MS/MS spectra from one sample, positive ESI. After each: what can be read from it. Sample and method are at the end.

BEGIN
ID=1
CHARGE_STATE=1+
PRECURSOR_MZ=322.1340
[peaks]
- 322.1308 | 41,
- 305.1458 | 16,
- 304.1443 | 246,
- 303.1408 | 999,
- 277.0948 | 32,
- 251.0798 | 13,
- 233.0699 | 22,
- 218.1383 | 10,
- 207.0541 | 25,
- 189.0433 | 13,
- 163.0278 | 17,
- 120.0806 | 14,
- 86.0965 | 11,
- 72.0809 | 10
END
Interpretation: Unknown. Elutes at 1.0 min.

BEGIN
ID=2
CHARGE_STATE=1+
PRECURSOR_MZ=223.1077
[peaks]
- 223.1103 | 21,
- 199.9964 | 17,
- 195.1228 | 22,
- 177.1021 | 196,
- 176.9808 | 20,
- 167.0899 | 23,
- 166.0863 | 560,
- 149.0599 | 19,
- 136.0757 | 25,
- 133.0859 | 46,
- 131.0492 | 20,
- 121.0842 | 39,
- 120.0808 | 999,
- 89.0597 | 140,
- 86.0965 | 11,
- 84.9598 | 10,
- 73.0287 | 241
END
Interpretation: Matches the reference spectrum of Glycyl-L-phenylalanine. Formula C11H14N2O3, ion [M+H]+, structure NCC(=O)NC(Cc1ccccc1)C(=O)O. No standard was run, so an isomer is possible. Belongs to Organic acids and derivatives > Carboxylic acids and derivatives. Elutes at 1.0 min.
Fragment ions: m/z 223.1103 precursor; m/z 177.1021 C10H13N2O+ loss of CH2O2; m/z 166.0863 C9H12NO2+ (*NC(Cc1ccccc1)C(=O)O); m/z 149.0599 C9H9O2+ (*C(Cc1ccccc1)C(=O)O); m/z 131.0492 C9H7O+ loss of C2H8N2O2; m/z 120.0808 C8H10N+ phenylalanine immonium

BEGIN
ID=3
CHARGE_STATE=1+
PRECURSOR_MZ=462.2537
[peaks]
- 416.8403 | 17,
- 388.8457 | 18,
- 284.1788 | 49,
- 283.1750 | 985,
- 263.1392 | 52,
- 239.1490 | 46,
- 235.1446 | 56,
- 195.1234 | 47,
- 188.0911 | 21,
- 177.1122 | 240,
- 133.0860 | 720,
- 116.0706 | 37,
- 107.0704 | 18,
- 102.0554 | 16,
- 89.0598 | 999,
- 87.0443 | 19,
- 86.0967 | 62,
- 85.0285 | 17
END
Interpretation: Ion C18H40NO12+, likely [M+NH4]+ of C18H36O12; structure open. Likely class: Organooxygen compounds. Confidence 0.98. Elutes at 1.1 min.
Chance of each structure for C18H36O12 [M+NH4]+: OCCOCCOCCOCCOCCOCCOC1OC(CO)C(O)C(O)C1O (in silico): 0.20; none of these: 0.80
Fragment ions: m/z 283.1750 C12H27O7+; m/z 239.1490 C10H23O6+; m/z 195.1234 C8H19O5+; m/z 177.1122 C8H17O4+; m/z 89.0598 C4H9O2+

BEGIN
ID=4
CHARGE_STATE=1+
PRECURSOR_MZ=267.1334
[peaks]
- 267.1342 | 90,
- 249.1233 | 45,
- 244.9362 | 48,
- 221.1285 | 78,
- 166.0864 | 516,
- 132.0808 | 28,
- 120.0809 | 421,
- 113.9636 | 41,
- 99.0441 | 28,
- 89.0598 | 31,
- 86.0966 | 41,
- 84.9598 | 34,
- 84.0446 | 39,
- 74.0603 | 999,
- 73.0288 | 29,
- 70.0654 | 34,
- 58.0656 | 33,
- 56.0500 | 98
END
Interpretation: [M+H]+, C13H18N2O4, C(C)(O)C(N)C(=O)NC(Cc1ccccc1)C(=O)O, H-Thr-Phe-OH [level 2]. Class: Organic acids and derivatives / Carboxylic acids and derivatives. Elutes at 1.1 min.
Fragment ions: m/z 267.1342 precursor; m/z 249.1233 C13H17N2O3+ loss of H2O; m/z 221.1285 C12H17N2O2+ loss of CH2O2; m/z 166.0864 C9H12NO2+ (*NC(Cc1ccccc1)C(=O)O); m/z 132.0808 C9H10N+; m/z 120.0809 C8H10N+ phenylalanine immonium; m/z 86.0966 C5H12N+; m/z 84.0446 C4H6NO+; m/z 74.0603 C3H8NO+; m/z 73.0288 C3H5O2+; m/z 70.0654 C4H8N+; m/z 58.0656 C3H8N+; m/z 56.0500 C3H6N+

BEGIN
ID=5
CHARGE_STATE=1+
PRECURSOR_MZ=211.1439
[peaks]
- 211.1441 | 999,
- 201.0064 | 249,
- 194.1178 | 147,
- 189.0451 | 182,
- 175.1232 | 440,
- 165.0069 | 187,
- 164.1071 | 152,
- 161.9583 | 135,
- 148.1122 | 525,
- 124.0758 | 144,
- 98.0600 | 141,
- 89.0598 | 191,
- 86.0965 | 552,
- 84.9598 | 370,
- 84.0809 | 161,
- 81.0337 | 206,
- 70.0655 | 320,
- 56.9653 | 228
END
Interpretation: Ion formula C11H19N2O2+; adduct and structure open. Confidence 1.00. Elutes at 1.1 min.
Fragment ions: m/z 211.1441 precursor; m/z 194.1178 C11H16NO2+ loss of NH3; m/z 175.1232 C11H15N2+ loss of 2 H2O; m/z 164.1071 C10H14NO+ loss of CH5NO; m/z 148.1122 C10H14N+ loss of CH5NO2; m/z 124.0758 C7H10NO+ loss of C4H9NO; m/z 98.0600 C5H8NO+; m/z 86.0965 C5H12N+; m/z 84.0809 C5H10N+; m/z 81.0337 C5H5O+; m/z 70.0655 C4H8N+

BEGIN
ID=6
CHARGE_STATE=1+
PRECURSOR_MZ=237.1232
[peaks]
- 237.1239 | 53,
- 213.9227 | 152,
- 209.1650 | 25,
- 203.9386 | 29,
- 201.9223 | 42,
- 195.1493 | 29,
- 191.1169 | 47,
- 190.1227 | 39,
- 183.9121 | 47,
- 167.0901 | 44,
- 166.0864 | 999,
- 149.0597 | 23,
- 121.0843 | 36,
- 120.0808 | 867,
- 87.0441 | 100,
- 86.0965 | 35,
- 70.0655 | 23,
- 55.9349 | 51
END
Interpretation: Ion C12H17N2O3+, likely [M+H]+ of C12H16N2O3; structure open. Likely class: Carboxylic acids and derivatives. Confidence 0.96. Elutes at 1.1 min.
Chance of each structure for C12H16N2O3 [M+H]+: Ala-phe, CC(N)C(=O)NC(Cc1ccccc1)C(=O)O: 0.33; beta-Ala-Phe, NCCC(=O)NC(Cc1ccccc1)C(=O)O: 0.04; none of these: 0.63
Fragment ions: m/z 237.1239 precursor; m/z 191.1169 C11H15N2O+ loss of CH2O2; m/z 166.0864 C9H12NO2+ loss of C3H5NO; m/z 120.0808 C8H10N+; m/z 87.0441 C4H7O2+

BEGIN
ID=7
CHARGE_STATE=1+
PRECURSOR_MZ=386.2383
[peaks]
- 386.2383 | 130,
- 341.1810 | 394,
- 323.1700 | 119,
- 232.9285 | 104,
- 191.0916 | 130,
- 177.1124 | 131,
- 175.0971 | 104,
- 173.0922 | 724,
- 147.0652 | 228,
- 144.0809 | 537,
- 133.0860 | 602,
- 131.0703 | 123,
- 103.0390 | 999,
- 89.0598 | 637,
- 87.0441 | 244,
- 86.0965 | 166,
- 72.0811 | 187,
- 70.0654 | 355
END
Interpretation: Ion formula C16H36NO9+; adduct and structure open. Confidence 0.98. Elutes at 1.6 min.
Fragment ions: m/z 386.2383 precursor; m/z 341.1810 C14H29O9+ loss of C2H7N; m/z 323.1700 C14H27O8+ loss of C2H9NO; m/z 191.0916 C8H15O5+; m/z 177.1124 C8H17O4+; m/z 147.0652 C6H11O4+; m/z 131.0703 C6H11O3+; m/z 103.0390 C4H7O3+; m/z 89.0598 C4H9O2+; m/z 87.0441 C4H7O2+

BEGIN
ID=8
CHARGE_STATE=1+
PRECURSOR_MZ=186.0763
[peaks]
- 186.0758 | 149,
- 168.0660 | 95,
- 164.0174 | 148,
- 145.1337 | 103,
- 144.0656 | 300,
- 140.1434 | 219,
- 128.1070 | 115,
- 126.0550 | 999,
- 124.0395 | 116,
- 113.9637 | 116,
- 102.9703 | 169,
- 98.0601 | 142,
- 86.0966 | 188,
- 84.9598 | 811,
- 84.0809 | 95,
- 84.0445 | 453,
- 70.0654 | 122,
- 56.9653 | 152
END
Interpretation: Ion formula C8H12NO4+; adduct and structure open. Confidence 1.00. Elutes at 1.6 min.
Chance of each structure for C8H13NO5 [M+H-H2O]+: CC(=O)NC1C2OCC(O2)C(O)C1O: 0.16; none of these: 0.84
Fragment ions: m/z 186.0758 precursor; m/z 168.0660 C8H10NO3+ loss of H2O; m/z 144.0656 C6H10NO3+ loss of C2H2O; m/z 126.0550 C6H8NO2+ loss of C2H4O2; m/z 124.0395 C6H6NO2+ loss of C2H6O2; m/z 98.0601 C5H8NO+ loss of C3H4O3; m/z 86.0966 C5H12N+ loss of C3O4; m/z 84.0809 C5H10N+; m/z 84.0445 C4H6NO+; m/z 70.0654 C4H8N+

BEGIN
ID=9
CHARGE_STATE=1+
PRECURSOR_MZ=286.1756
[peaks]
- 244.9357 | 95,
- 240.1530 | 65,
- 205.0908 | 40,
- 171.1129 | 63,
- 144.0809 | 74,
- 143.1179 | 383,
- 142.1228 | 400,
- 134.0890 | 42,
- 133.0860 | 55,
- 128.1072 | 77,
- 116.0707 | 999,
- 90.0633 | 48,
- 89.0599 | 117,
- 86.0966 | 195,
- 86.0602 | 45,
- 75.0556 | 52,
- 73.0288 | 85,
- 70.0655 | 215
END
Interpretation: Ion C13H24N3O4+, likely [M+H]+ of C13H23N3O4; structure open. Likely class: Carboxylic acids and derivatives. Confidence 0.93. Elutes at 1.7 min.
Chance of each structure for C13H23N3O4 [M+H]+: Gly-Ile-Pro, CCC(C)C(NC(=O)CN)C(=O)N1CCCC1C(=O)O: 0.46; Gly-Leu-Pro, CC(C)CC(NC(=O)CN)C(=O)N1CCCC1C(=O)O: 0.04; none of these: 0.50
Fragment ions: m/z 171.1129 C8H15N2O2+; m/z 144.0809 C10H10N+; m/z 143.1179 C7H15N2O+; m/z 142.1228 C8H16NO+; m/z 128.1072 C7H14NO+; m/z 116.0707 C5H10NO2+; m/z 89.0599 C4H9O2+; m/z 86.0966 C5H12N+; m/z 86.0602 C4H8NO+; m/z 75.0556 C2H7N2O+; m/z 73.0288 C3H5O2+; m/z 70.0655 C4H8N+

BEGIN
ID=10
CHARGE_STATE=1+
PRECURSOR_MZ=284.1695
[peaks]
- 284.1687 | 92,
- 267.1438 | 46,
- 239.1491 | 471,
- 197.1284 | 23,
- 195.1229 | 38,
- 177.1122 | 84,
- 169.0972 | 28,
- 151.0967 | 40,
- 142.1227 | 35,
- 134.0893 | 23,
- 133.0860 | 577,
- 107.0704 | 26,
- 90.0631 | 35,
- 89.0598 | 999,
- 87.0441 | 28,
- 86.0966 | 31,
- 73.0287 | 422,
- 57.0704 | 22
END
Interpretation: Ion C11H26NO7+, likely [M+NH4]+ of C11H22O7; structure open. Confidence 0.96. Elutes at 1.7 min.
Chance of each structure for C11H22O7 [M+NH4]+: O=COCCOCCOCCOCCOCCO (in silico): 0.21; none of these: 0.79
Fragment ions: m/z 284.1687 precursor; m/z 267.1438 C11H23O7+ loss of NH3; m/z 239.1491 C10H23O6+ loss of CH3NO; m/z 177.1122 C8H17O4+; m/z 89.0598 C4H9O2+; m/z 73.0287 C3H5O2+

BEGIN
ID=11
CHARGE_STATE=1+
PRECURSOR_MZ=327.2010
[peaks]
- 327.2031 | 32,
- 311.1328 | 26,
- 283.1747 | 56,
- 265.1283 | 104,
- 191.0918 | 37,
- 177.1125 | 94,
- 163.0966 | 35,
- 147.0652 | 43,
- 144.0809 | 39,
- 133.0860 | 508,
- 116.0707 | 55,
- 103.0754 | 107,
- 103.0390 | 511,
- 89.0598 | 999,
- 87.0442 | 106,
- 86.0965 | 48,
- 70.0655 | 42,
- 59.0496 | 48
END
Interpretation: [M+H]+ of C14H30O8: heptaethylene glycol, OCCOCCOCCOCCOCCOCCOCCO. Likely class: Organooxygen compounds. Confidence 0.92. Elutes at 1.8 min.
Chance of each structure for C14H30O8 [M+H]+: heptaethylene glycol, OCCOCCOCCOCCOCCOCCOCCO: 0.92; none of these: 0.08
Fragment ions: m/z 327.2031 precursor; m/z 283.1747 C12H27O7+ loss of C2H4O; m/z 265.1283 C11H21O7+ loss of C3H10O; m/z 177.1125 C8H17O4+ (*CCOCCOCCOCCO); m/z 147.0652 C6H11O4+; m/z 103.0754 C5H11O2+; m/z 103.0390 C4H7O3+; m/z 89.0598 C4H9O2+ (*CCOCCO); m/z 87.0442 C4H7O2+; m/z 59.0496 C3H7O+

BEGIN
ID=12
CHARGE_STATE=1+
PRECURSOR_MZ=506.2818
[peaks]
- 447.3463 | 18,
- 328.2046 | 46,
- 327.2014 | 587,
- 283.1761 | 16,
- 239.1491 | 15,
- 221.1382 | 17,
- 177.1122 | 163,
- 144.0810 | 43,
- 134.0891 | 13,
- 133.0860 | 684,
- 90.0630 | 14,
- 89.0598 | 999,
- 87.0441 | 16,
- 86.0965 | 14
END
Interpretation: Ion C20H44NO13+, likely [M+NH4]+ of C20H40O13; structure open. Likely class: Organooxygen compounds. Confidence 0.96. Elutes at 1.8 min.
Chance of each structure for C20H40O13 [M+NH4]+: OCCOCCOCCOCCOCCOCCOCCOC1OC(CO)C(O)C(O)C1O (in silico): 0.20; none of these: 0.80
Fragment ions: m/z 327.2014 C14H31O8+; m/z 177.1122 C8H17O4+; m/z 89.0598 C4H9O2+

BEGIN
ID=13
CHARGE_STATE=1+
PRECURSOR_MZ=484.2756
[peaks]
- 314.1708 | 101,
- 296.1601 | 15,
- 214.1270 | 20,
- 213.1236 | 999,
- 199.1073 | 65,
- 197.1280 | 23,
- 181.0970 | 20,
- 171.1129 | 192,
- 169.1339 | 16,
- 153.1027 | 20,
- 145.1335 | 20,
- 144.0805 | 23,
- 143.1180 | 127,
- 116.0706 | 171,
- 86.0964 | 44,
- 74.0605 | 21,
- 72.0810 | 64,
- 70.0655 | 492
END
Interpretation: Ion C22H38N5O7+, likely [M+H]+ of C22H37N5O7; structure open. Likely class: Polypeptides. Confidence 1.00. Elutes at 1.8 min.
Chance of each structure for C22H37N5O7 [M+H]+: CC(N)C(=O)NC(C(=O)NC(C(=O)N1CCCC1C(=O)N1CCCC1C(=O)O)C(C)O)C(C)C (in silico): 0.16; none of these: 0.84
Fragment ions: m/z 314.1708 C14H24N3O5+; m/z 213.1236 C10H17N2O3+; m/z 199.1073 C9H15N2O3+; m/z 171.1129 C8H15N2O2+; m/z 143.1180 C7H15N2O+; m/z 116.0706 C5H10NO2+; m/z 86.0964 C5H12N+; m/z 72.0810 C4H10N+; m/z 70.0655 C4H8N+

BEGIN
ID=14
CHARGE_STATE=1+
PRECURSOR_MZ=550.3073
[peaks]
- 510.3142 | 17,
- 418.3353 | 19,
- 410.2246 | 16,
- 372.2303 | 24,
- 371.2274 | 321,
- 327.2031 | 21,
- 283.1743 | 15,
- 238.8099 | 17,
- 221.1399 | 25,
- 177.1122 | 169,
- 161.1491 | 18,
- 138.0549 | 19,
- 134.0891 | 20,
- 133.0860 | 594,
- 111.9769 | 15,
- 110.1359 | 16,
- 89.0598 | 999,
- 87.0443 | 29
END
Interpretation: Ion C22H48NO14+, likely [M+NH4]+ of C22H44O14; structure open. Likely class: Organooxygen compounds. Confidence 0.99. Elutes at 1.8 min.
Chance of each structure for C22H44O14 [M+NH4]+: OCCOCCOCCOCCOCCOCCOCCOCCOC1OC(CO)C(O)C(O)C1O (in silico): 0.20; none of these: 0.80
Fragment ions: m/z 371.2274 C16H35O9+; m/z 177.1122 C8H17O4+; m/z 89.0598 C4H9O2+

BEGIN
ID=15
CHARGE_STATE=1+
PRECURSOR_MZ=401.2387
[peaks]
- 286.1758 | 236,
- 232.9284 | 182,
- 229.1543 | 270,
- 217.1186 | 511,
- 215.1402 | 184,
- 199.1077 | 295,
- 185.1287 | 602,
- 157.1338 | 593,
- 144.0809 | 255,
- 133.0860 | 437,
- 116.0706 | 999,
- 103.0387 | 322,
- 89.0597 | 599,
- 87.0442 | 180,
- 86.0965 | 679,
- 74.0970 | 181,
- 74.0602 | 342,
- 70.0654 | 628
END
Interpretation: Ion C18H33N4O6+, likely [M+H]+ of C18H32N4O6; structure open. Confidence 0.99. Elutes at 1.9 min.
Chance of each structure for C18H32N4O6 [M+H]+: Ala-Leu-Thr-Pro, CC(C)CC(NC(=O)C(C)N)C(=O)NC(C(=O)N1CCCC1C(=O)O)C(C)O: 0.14; CC(C)CC(N)C(=O)NC(C)C(=O)NC(C(=O)N1CCCC1C(=O)O)C(C)O (in silico): 0.04; CCC(C)C(NC(=O)C(C)N)C(=O)NC(C(=O)N1CCCC1C(=O)O)C(C)O (in silico): 0.03; none of these: 0.79
Fragment ions: m/z 286.1758 C13H24N3O4+; m/z 229.1543 C11H21N2O3+; m/z 217.1186 C9H17N2O4+; m/z 215.1402 C10H19N2O3+; m/z 199.1077 C9H15N2O3+; m/z 185.1287 C9H17N2O2+; m/z 157.1338 C8H17N2O+; m/z 144.0809 C10H10N+; m/z 116.0706 C5H10NO2+; m/z 103.0387 C4H7O3+; m/z 89.0597 C4H9O2+; m/z 87.0442 C4H7O2+; m/z 86.0965 C5H12N+; m/z 74.0970 C4H12N+; m/z 74.0602 C3H8NO+; m/z 70.0654 C4H8N+

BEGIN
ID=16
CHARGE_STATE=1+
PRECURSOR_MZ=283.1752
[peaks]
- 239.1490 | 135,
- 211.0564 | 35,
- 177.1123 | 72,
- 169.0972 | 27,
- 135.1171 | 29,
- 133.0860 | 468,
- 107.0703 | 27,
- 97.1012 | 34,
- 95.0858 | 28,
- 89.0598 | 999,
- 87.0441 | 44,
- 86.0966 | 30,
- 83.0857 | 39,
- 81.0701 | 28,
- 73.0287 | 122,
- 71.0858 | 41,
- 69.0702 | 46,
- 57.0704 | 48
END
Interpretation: [M+H]+ of C12H26O7. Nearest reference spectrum Hexaethylene glycol, OCCOCCOCCOCCOCCOCCO; the fit is partial, so an isomer is as likely. Compound class: Organooxygen compounds. Elutes at 2.0 min.
Fragment ions: m/z 239.1490 C10H23O6+ loss of C2H4O; m/z 177.1123 C8H17O4+; m/z 89.0598 C4H9O2+; m/z 87.0441 C4H7O2+

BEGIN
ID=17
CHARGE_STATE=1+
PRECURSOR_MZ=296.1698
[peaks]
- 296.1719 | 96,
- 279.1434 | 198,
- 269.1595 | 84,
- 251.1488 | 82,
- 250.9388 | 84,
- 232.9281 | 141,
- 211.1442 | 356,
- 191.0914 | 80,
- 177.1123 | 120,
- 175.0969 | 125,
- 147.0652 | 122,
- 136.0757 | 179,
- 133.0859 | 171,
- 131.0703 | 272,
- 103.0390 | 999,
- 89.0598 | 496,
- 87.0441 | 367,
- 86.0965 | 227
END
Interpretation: Ion formula C12H26NO7+; adduct and structure open. Confidence 0.91. Elutes at 2.0 min.
Fragment ions: m/z 296.1719 precursor; m/z 279.1434 C12H23O7+ loss of NH3; m/z 269.1595 C11H25O7+ loss of HCN; m/z 251.1488 C11H23O6+ loss of CH3NO; m/z 191.0914 C8H15O5+; m/z 177.1123 C8H17O4+; m/z 175.0969 C8H15O4+; m/z 147.0652 C6H11O4+; m/z 131.0703 C6H11O3+; m/z 103.0390 C4H7O3+; m/z 89.0598 C4H9O2+; m/z 87.0441 C4H7O2+

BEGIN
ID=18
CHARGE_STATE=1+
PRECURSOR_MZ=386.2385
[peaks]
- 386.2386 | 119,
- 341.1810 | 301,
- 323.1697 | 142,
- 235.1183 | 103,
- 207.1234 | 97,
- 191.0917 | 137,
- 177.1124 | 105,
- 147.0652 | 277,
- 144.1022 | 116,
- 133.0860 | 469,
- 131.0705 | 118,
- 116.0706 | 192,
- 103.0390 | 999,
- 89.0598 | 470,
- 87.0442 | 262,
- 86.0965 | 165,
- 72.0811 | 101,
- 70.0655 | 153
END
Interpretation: Ion C16H36NO9+, likely [M+NH4]+ of C16H32O9; structure open. Confidence 0.93. Elutes at 2.1 min.
Chance of each structure for C16H32O9 [M+NH4]+: CCOC(=O)COCCOCCOCCOCCOCCOCCO: 0.14; none of these: 0.86
Fragment ions: m/z 386.2386 precursor; m/z 341.1810 C14H29O9+ loss of C2H7N; m/z 323.1697 C14H27O8+ loss of C2H9NO; m/z 207.1234 C9H19O5+; m/z 191.0917 C8H15O5+; m/z 177.1124 C8H17O4+; m/z 147.0652 C6H11O4+; m/z 131.0705 C6H11O3+; m/z 103.0390 C4H7O3+; m/z 89.0598 C4H9O2+; m/z 87.0442 C4H7O2+

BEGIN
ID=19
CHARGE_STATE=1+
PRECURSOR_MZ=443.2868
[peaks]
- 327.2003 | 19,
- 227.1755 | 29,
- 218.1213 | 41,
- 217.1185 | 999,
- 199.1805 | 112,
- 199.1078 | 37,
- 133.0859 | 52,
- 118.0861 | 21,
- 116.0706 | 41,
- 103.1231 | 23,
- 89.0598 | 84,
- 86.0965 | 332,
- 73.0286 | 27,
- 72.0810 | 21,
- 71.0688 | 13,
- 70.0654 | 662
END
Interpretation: Ion C21H39N4O6+, likely [M+H]+ of C21H38N4O6; structure open. Likely class: Polypeptides. Confidence 0.99. Elutes at 2.2 min.
Chance of each structure for C21H38N4O6 [M+H]+: CCC(C)C(N)C(=O)NC(C(=O)N1CCCC1C(=O)NC(C(=O)O)C(C)O)C(C)CC (in silico): 0.05; CCC(C)C(NC(=O)C(N)CC(C)C)C(=O)N1CCCC1C(=O)NC(C(=O)O)C(C)O (in silico): 0.04; CCC(C)C(N)C(=O)NC(CC(C)C)C(=O)N1CCCC1C(=O)NC(C(=O)O)C(C)O (in silico): 0.03; none of these: 0.88
Fragment ions: m/z 217.1185 C9H17N2O4+; m/z 199.1805 C11H23N2O+; m/z 116.0706 C5H10NO2+; m/z 86.0965 C5H12N+; m/z 70.0654 C4H8N+

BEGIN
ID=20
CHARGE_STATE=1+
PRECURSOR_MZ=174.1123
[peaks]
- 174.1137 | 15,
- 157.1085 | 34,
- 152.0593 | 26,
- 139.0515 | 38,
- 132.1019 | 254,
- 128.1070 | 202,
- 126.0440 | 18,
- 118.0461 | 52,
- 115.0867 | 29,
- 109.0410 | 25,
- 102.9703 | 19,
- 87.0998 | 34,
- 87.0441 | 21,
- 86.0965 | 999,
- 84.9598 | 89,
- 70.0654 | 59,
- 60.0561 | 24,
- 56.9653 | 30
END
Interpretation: Ion C8H16NO3+, likely [M+H]+ of C8H15NO3; structure open. Likely class: Carboxylic acids and derivatives. Confidence 0.96. Elutes at 2.2 min.
Chance of each structure for C8H15NO3 [M+H]+: N-acetyl-l-leucine, CC(=O)NC(CC(C)C)C(=O)O: 0.15; N-Acetyl-allo-isoleucine, CCC(C)C(NC(C)=O)C(=O)O: 0.09; N-acetyl-d-norleucine, CCCCC(NC(C)=O)C(=O)O: 0.08; none of these: 0.68
Fragment ions: m/z 174.1137 precursor; m/z 132.1019 C6H14NO2+ loss of C2H2O; m/z 128.1070 C7H14NO+ loss of CH2O2; m/z 86.0965 C5H12N+ loss of C3H4O3; m/z 70.0654 C4H8N+

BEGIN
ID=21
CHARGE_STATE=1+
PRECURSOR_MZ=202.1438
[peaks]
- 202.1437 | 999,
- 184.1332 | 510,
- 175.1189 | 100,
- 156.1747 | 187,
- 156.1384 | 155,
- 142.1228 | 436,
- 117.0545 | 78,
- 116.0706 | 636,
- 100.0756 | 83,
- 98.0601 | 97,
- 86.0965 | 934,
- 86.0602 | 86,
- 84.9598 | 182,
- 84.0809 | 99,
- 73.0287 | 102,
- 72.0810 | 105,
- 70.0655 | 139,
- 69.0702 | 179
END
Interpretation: Ion formula C10H20NO3+; adduct and structure open. Confidence 0.99. Elutes at 2.2 min.
Fragment ions: m/z 202.1437 precursor; m/z 184.1332 C10H18NO2+ loss of H2O; m/z 156.1384 C9H18NO+ loss of CH2O2; m/z 142.1228 C8H16NO+ loss of C2H4O2; m/z 117.0545 C5H9O3+ loss of C5H11N; m/z 116.0706 C5H10NO2+ loss of C5H10O; m/z 100.0756 C5H10NO+; m/z 98.0601 C5H8NO+; m/z 86.0965 C5H12N+; m/z 86.0602 C4H8NO+; m/z 84.0809 C5H10N+; m/z 73.0287 C3H5O2+; m/z 72.0810 C4H10N+; m/z 70.0655 C4H8N+; m/z 69.0702 C5H9+

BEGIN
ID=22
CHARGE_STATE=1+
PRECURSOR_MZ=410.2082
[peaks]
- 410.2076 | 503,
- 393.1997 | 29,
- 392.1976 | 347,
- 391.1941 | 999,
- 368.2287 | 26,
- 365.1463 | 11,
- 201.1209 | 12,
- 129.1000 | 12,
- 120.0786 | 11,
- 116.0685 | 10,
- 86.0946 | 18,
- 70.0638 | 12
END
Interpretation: Unassigned. Elutes at 2.3 min.

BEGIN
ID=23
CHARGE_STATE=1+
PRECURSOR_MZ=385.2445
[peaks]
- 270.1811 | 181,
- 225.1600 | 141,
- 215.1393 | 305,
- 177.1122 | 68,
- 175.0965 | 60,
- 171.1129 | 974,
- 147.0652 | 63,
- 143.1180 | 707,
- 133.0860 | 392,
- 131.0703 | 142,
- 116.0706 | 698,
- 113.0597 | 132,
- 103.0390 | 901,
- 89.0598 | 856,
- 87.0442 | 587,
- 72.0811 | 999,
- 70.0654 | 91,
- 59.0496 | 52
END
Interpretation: Ion C18H33N4O5+, likely [M+H]+ of C18H32N4O5; structure open. Confidence 0.93. Elutes at 2.3 min.
Fragment ions: m/z 270.1811 C13H24N3O3+; m/z 225.1600 C12H21N2O2+; m/z 215.1393 C10H19N2O3+; m/z 175.0965 C8H15O4+; m/z 171.1129 C8H15N2O2+; m/z 147.0652 C6H11O4+; m/z 143.1180 C7H15N2O+; m/z 131.0703 C6H11O3+; m/z 116.0706 C5H10NO2+; m/z 113.0597 C6H9O2+; m/z 103.0390 C4H7O3+; m/z 87.0442 C4H7O2+; m/z 72.0811 C4H10N+; m/z 70.0654 C4H8N+; m/z 59.0496 C3H7O+

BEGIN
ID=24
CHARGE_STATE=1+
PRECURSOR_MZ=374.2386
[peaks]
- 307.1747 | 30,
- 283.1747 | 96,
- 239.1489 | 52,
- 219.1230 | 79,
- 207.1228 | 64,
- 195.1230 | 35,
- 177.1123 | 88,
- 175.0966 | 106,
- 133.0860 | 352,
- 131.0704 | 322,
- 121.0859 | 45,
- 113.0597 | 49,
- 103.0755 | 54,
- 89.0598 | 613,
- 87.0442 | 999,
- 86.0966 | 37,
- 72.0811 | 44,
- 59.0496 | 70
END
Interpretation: Ion C15H36NO9+, likely [M+NH4]+ of C15H32O9; structure open. Likely class: Organooxygen compounds. Confidence 0.93. Elutes at 2.3 min.
Chance of each structure for C15H32O9 [M+NH4]+: OCCOCCOCCOCCOCCOCCOCC(O)CO: 0.16; none of these: 0.84
Fragment ions: m/z 283.1747 C12H27O7+ loss of C3H9NO2; m/z 239.1489 C10H23O6+; m/z 177.1123 C8H17O4+; m/z 175.0966 C8H15O4+; m/z 131.0704 C6H11O3+; m/z 121.0859 C5H13O3+; m/z 113.0597 C6H9O2+; m/z 103.0755 C5H11O2+; m/z 89.0598 C4H9O2+; m/z 87.0442 C4H7O2+; m/z 59.0496 C3H7O+

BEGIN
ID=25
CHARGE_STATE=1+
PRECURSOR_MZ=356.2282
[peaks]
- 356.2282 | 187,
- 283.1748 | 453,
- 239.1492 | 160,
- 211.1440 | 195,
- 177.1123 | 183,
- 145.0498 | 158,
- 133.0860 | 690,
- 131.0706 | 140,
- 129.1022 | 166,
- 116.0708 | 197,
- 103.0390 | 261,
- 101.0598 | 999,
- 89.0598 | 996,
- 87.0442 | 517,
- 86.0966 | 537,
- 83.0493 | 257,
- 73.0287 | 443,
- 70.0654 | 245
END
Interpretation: Ion formula C15H34NO8+; adduct and structure open. Another ion of the same compound would help confirm this. Confidence 0.92. Elutes at 2.3 min.
Fragment ions: m/z 356.2282 precursor; m/z 283.1748 C12H27O7+ loss of C3H7NO; m/z 239.1492 C10H23O6+; m/z 177.1123 C8H17O4+; m/z 145.0498 C6H9O4+; m/z 131.0706 C6H11O3+; m/z 116.0708 C5H10NO2+; m/z 103.0390 C4H7O3+; m/z 101.0598 C5H9O2+; m/z 89.0598 C4H9O2+; m/z 87.0442 C4H7O2+; m/z 86.0966 C5H12N+; m/z 83.0493 C5H7O+; m/z 73.0287 C3H5O2+; m/z 70.0654 C4H8N+

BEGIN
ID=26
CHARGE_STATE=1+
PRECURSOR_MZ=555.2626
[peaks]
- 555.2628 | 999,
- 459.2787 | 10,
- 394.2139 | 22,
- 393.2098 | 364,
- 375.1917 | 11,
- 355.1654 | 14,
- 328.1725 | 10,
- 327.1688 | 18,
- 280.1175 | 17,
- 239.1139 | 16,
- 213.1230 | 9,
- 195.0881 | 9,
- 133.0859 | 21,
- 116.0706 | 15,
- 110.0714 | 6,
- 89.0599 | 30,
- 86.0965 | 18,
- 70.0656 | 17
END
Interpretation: Ion C22H44NaO14+, likely [M+Na]+ of C22H44O14; structure open. Likely class: Organooxygen compounds. Another ion of the same compound would help confirm this. Confidence 0.92. Elutes at 2.3 min.
Fragment ions: m/z 555.2628 precursor; m/z 393.2098 C16H34NaO9+; m/z 239.1139 C9H19O7+; m/z 89.0599 C4H9O2+

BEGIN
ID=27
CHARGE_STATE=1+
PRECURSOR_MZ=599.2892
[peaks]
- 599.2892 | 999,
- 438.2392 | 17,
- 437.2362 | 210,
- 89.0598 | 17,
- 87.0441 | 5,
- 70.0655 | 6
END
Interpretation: Ion C24H48NaO15+, likely [M+Na]+ of C24H48O15; structure open. Likely class: Organooxygen compounds. Another ion of the same compound would help confirm this. Confidence 0.92. Elutes at 2.3 min.
Fragment ions: m/z 599.2892 precursor; m/z 437.2362 C18H38NaO10+; m/z 89.0598 C4H9O2+

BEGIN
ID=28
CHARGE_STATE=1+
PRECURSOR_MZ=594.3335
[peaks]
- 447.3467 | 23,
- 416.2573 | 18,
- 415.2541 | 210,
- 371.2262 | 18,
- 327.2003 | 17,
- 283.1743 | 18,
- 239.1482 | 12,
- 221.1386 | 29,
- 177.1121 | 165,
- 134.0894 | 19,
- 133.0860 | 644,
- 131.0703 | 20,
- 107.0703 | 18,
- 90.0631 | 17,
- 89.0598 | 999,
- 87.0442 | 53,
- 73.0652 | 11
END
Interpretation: Ion C24H52NO15+, likely [M+NH4]+ of C24H48O15; structure open. Likely class: Organooxygen compounds. Confidence 0.99. Elutes at 2.3 min.
Chance of each structure for C24H48O15 [M+NH4]+: OCCOCCOCCOCCOCCOCCOCCOCCOCCOC1OC(CO)C(O)C(O)C1O (in silico): 0.21; none of these: 0.79
Fragment ions: m/z 415.2541 C18H39O10+; m/z 177.1121 C8H17O4+; m/z 89.0598 C4H9O2+; m/z 87.0442 C4H7O2+

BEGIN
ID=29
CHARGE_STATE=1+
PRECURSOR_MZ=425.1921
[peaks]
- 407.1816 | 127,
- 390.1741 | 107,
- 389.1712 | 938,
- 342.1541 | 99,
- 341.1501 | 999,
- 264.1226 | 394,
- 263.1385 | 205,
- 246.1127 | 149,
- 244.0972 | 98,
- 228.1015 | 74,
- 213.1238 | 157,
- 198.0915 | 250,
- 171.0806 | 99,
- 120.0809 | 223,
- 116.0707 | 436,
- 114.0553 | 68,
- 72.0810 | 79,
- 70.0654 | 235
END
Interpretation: Ion C20H29N2O8+, likely [M+H]+ of C20H28N2O8; structure open. Likely class: Carboxylic acids and derivatives. Confidence 0.95. Elutes at 2.3 min.
Chance of each structure for C20H28N2O8 [M+H]+: O=C(CNC(Cc1ccccc1)C(=O)N1CCCC1C(=O)O)C(O)C(O)C(O)CO (in silico): 0.13; O=C(O)C1CCCN1C(=O)C(Cc1ccccc1)NCC1(O)OC(CO)C(O)C1O (in silico): 0.04; none of these: 0.83
Fragment ions: m/z 407.1816 C20H27N2O7+ loss of H2O; m/z 389.1712 C20H25N2O6+ loss of 2 H2O; m/z 341.1501 C19H21N2O4+ loss of CH8O4; m/z 264.1226 C14H18NO4+; m/z 263.1385 C14H19N2O3+; m/z 246.1127 C14H16NO3+; m/z 244.0972 C14H14NO3+; m/z 228.1015 C14H14NO2+; m/z 213.1238 C10H17N2O3+; m/z 198.0915 C13H12NO+; m/z 171.0806 C12H11O+; m/z 120.0809 C8H10N+; m/z 116.0707 C5H10NO2+; m/z 114.0553 C5H8NO2+; m/z 72.0810 C4H10N+; m/z 70.0654 C4H8N+

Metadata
Organism or sample type: Homo sapiens
MS platform: Q Exactive
Study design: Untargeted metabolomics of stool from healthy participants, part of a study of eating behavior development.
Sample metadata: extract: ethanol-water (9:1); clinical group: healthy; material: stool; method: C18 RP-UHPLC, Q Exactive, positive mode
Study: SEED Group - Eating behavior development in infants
Tags: Metabolomics
